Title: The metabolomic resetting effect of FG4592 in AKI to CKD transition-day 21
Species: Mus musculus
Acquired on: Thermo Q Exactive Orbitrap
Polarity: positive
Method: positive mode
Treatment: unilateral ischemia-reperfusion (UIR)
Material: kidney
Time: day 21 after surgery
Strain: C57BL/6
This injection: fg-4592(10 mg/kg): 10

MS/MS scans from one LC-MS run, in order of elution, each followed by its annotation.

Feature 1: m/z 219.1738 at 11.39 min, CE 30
[[90.055, 7] [155.933, 5] [178.099, 12] [203.143, 75][C14H19O+] [204.146, 8] [219.174, 999][precursor]]
Ion formula C15H23O+; adduct and structure open.

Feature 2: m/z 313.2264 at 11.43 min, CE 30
[[85.102, 70][C6H13+] [113.096, 54][C7H13O+] [184.099, 124][C12H12N2+•] [197.106, 87] [225.138, 45] [228.125, 999][C14H16N2O+•] [229.132, 192] [255.149, 95][C16H19N2O+] [281.201, 57][C19H25N2+] [313.226, 55][precursor]]
Ion C20H29N2O+, likely [M+H]+ of C20H28N2O; structure open.

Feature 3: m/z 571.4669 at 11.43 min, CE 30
[[102.092, 999][C5H12NO+] [123.117, 70][C9H15+] [128.107, 59][C7H14NO+] [184.169, 39] [270.279, 320][C17H36NO+] [388.305, 167][C21H42NO5+] [510.411, 44] [571.467, 96][precursor]]
Ion formula probably C32H63N2O6+.

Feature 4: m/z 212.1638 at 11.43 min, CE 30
[[70.066, 786][C4H8N+] [81.070, 880][C6H9+] [86.097, 999][C5H12N+] [93.070, 616][C7H9+] [95.086, 579][C7H11+] [147.945, 671] [149.132, 823][C11H17+] [171.149, 588] [185.071, 583] [195.076, 618]]
Ion formula C12H22NO2+; adduct and structure open.

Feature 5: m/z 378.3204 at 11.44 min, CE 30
[[132.102, 22] [272.258, 624][C16H34NO2+] [273.261, 58] [316.284, 281][C18H38NO3+] [317.287, 32] [378.321, 999][precursor]]
Ion formula C20H44NO5+; adduct and structure open. Class: Organonitrogen compounds.

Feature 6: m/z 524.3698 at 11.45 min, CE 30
[[86.097, 48][C5H12N+] [104.107, 109][C5H14NO+] [184.073, 999][C5H15NO4P+] [185.077, 31] [339.289, 98][C21H39O3+]]
LPC 18:0, C26H54NO7P, [M+H]+; lysophosphatidylcholine by its class-specific fragments.

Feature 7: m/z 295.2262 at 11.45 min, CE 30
[[67.055, 309][C5H7+] [71.086, 525][C5H11+] [93.070, 278][C7H9+] [95.086, 314][C7H11+] [99.081, 341][C6H11O+] [107.086, 323][C8H11+] [135.080, 562][C9H11O+] [165.127, 320][C11H17O+] [277.216, 999][C18H29O2+] [295.226, 985][precursor]]
Ion C18H31O3+, likely [M+H]+ of C18H30O3; structure open.

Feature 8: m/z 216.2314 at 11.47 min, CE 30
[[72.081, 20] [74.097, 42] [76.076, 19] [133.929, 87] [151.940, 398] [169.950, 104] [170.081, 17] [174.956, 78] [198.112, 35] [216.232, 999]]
No annotation.
